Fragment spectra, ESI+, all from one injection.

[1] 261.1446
Big peaks [50-100%]:
84.0446 [C4H6NO+]; 118.0863 [C5H12NO2+]
Mid-size peaks [15-50%]:
144.0657 [C6H10NO3+]; 244.1182 [C11H18NO5+ loss of NH3]; 261.1447 [C11H21N2O5+ precursor]
Small peaks [0-15%]:
116.0706 [C5H10NO2+]; 156.1024 [C8H14NO2+]; 184.0969 [C9H14NO3+ loss of C2H7NO2]; 198.1126 [C10H16NO3+ loss of CH5NO2]; 243.1333
Annotation: C11H21N2O5+; most likely C11H20N2O5 as [M+H]+. No structure assigned. Likely class: Carboxylic acids and derivatives. (p = 0.93). Eluted at 50 s.
Candidates for C11H20N2O5 [M+H]+, with the chance of each: COC(=O)C(N)CCC(=O)NC(C(=O)O)C(C)C (in silico) (16%); something else (84%)

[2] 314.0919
Big peaks [50-100%]:
97.0285 [C5H5O2+]; 136.0619 [C5H6N5+ protonated adenine]
Mid-size peaks [15-50%]:
314.0920 [C11H16N5O4S+ precursor]
Small peaks [0-15%]:
143.0163 [C6H7O2S+]; 161.0269; 164.0568 [C6H6N5O+]; 178.0726 [C7H8N5O+]; 179.0374; 248.0782; 296.0815
Annotation: Neutral formula C11H15N5O4S ([M+H]+); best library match 5'-Deoxy-5'-(methylsulfinyl)adenosine, SMILES CS(=O)CC1OC(n2cnc3c(N)ncnc32)C(O)C1O. Eluted at 60 s.

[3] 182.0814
Big peaks [50-100%]:
136.0759 [C8H10NO+ loss of CH2O2]
Mid-size peaks [15-50%]:
119.0493 [C8H7O+ loss of CH5NO2]; 123.0442 [C7H7O2+ loss of C2H5NO]; 137.0459; 147.0442 [C9H7O2+ loss of H2O + NH3]; 165.0548 [C9H9O3+ loss of NH3]
Small peaks [0-15%]:
133.0496; 164.0708; 164.1071; 182.0810 [C9H12NO3+ precursor]
Annotation: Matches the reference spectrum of Tyrosine. Formula C9H11NO3, ion [M+H]+, structure NC(Cc1ccc(O)cc1)C(=O)O. Eluted at 61 s.

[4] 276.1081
Big peaks [50-100%]:
138.0551 [C7H8NO2+]
Mid-size peaks [15-50%]:
126.0551 [C6H8NO2+]; 144.0657 [C6H10NO3+]; 168.0658 [C8H10NO3+]
Small peaks [0-15%]:
84.0446 [C4H6NO+]; 96.0445 [C5H6NO+]; 97.0284; 98.0602 [C5H8NO+]; 109.0284; 186.0763 [C8H12NO4+ loss of C3H6O3]
Annotation: Ion formula C11H18NO7+; adduct and structure open. (p = 1.00). Eluted at 65 s.

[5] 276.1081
Big peaks [50-100%]:
138.0550 [C7H8NO2+]
Mid-size peaks [15-50%]:
126.0551 [C6H8NO2+]; 144.0658 [C6H10NO3+]
Small peaks [0-15%]:
84.0445; 96.0445 [C5H6NO+]; 98.0603 [C5H8NO+]; 109.0284; 168.0656 [C8H10NO3+]; 186.0760 [C8H12NO4+ loss of C3H6O3]; 276.1071 [C11H18NO7+ precursor]
Annotation: Ion formula C11H18NO7+; adduct and structure open. Likely class: Organooxygen compounds. (p = 1.00). Eluted at 91 s.

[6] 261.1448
Big peaks [50-100%]:
84.0446 [C4H6NO+]; 118.0863 [C5H12NO2+]
Mid-size peaks [15-50%]:
144.0656 [C6H10NO3+]; 198.1124 [C10H16NO3+ loss of CH5NO2]; 244.1180 [C11H18NO5+ loss of NH3]; 261.1444 [C11H21N2O5+ precursor]
Small peaks [0-15%]:
116.0707 [C5H10NO2+]; 184.0967 [C9H14NO3+ loss of C2H7NO2]; 194.9409; 237.9082
Annotation: C11H21N2O5+; most likely C11H20N2O5 as [M+H]+. No structure assigned. (p = 0.94). Eluted at 102 s.
Candidates for C11H20N2O5 [M+H]+, with the chance of each: COC(=O)C(N)CCC(=O)NC(C(=O)O)C(C)C (in silico) (12%); something else (88%)

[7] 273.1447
Big peaks [50-100%]:
130.0863 [C6H12NO2+]
Mid-size peaks [15-50%]:
256.1179 [C12H18NO5+ loss of NH3]
Small peaks [0-15%]:
84.0446 [C4H6NO+]; 144.0656 [C6H10NO3+]; 213.1241; 273.1451 [C12H21N2O5+ precursor]
Annotation: C12H21N2O5+; most likely C12H20N2O5 as [M+H]+. No structure assigned. (p = 0.99). Eluted at 118 s.

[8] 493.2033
Big peaks [50-100%]:
138.0550 [C7H8NO2+]
Mid-size peaks [15-50%]:
126.0550 [C6H8NO2+]; 144.0656 [C6H10NO3+]; 168.0656 [C8H10NO3+]; 186.0762 [C8H12NO4+]; 204.0869 [C8H14NO5+]
Small peaks [0-15%]:
84.0445 [C4H6NO+]; 96.0444; 98.0601 [C5H8NO+]; 290.1245
Annotation: Ion formula C20H33N2O12+; adduct and structure open. (p = 1.00). Eluted at 179 s.

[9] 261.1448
Big peaks [50-100%]:
86.0965 [C5H12N+]; 132.1020 [C6H14NO2+]
Mid-size peaks [15-50%]:
84.0446 [C4H6NO+]; 130.0500 [C5H8NO3+]; 198.1125 [C10H16NO3+ loss of CH5NO2]; 244.1181 [C11H18NO5+ loss of NH3]; 261.1447 [C11H21N2O5+ precursor]
Small peaks [0-15%]:
142.0500 [C6H8NO3+]; 170.1176 [C9H16NO2+ loss of C2H5NO3]; 184.0970
Annotation: [M+H]+ of gamma-Glutamylleucine (C11H20N2O5); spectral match. CC(C)CC(N=C(O)CCC(N)C(=O)O)C(=O)O No standard was run, so an isomer is possible. Eluted at 180 s.

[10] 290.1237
Big peaks [50-100%]:
138.0550 [C7H8NO2+]
Mid-size peaks [15-50%]:
144.0657 [C6H10NO3+]; 168.0656 [C8H10NO3+]
Small peaks [0-15%]:
84.0446; 96.0444; 98.0601 [C5H8NO+]; 109.0285; 126.0550 [C6H8NO2+]; 186.0762 [C8H12NO4+]; 290.1211 [C12H20NO7+ precursor]
Annotation: Ion formula C12H20NO7+; adduct and structure open. (p = 1.00). Eluted at 188 s.

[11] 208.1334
Big peaks [50-100%]:
190.1227 [C12H16NO+ loss of H2O]; 208.1333 [C12H18NO2+ precursor]
Mid-size peaks [15-50%]:
162.1279 [C11H16N+ loss of CH2O2]
Small peaks [0-15%]:
84.9599; 93.0574; 94.0652; 106.0653 [C7H8N+]; 143.9970; 149.0601; 172.1113 [C12H14N+ loss of 2 H2O]
Annotation: Ion formula C12H18NO2+; adduct and structure open. (p = 1.00). Eluted at 192 s.

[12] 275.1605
Big peaks [50-100%]:
86.0966 [C5H12N+]; 132.1020 [C6H14NO2+]
Mid-size peaks [15-50%]:
84.0446 [C4H6NO+]; 144.0657 [C6H10NO3+]; 258.1339 [C12H20NO5+ loss of NH3]; 275.1606 [C12H23N2O5+ precursor]
Small peaks [0-15%]:
116.0708 [C5H10NO2+]; 183.1017 [C10H15O3+ loss of C2H8N2O2]; 198.1126 [C10H16NO3+ loss of C2H7NO2]; 212.1284 [C11H18NO3+ loss of CH5NO2]
Annotation: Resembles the [M+H]+ spectrum of gamma-Glutamylleucine (CC(C)CC(N=C(O)CCC(N)C(=O)O)C(=O)O, m/z 261.1445); the precursor differs by +CH2. (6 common, 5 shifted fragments) Likely C12H22N2O5, observed as [M+H]+. Most simply one more CH2 (methylated form or homolog), position undetermined. Eluted at 199 s.

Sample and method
Source given for the study: environmental samples
Material: algae extract
Extract: PPL solid-phase extraction
Method: laboratory 1
Data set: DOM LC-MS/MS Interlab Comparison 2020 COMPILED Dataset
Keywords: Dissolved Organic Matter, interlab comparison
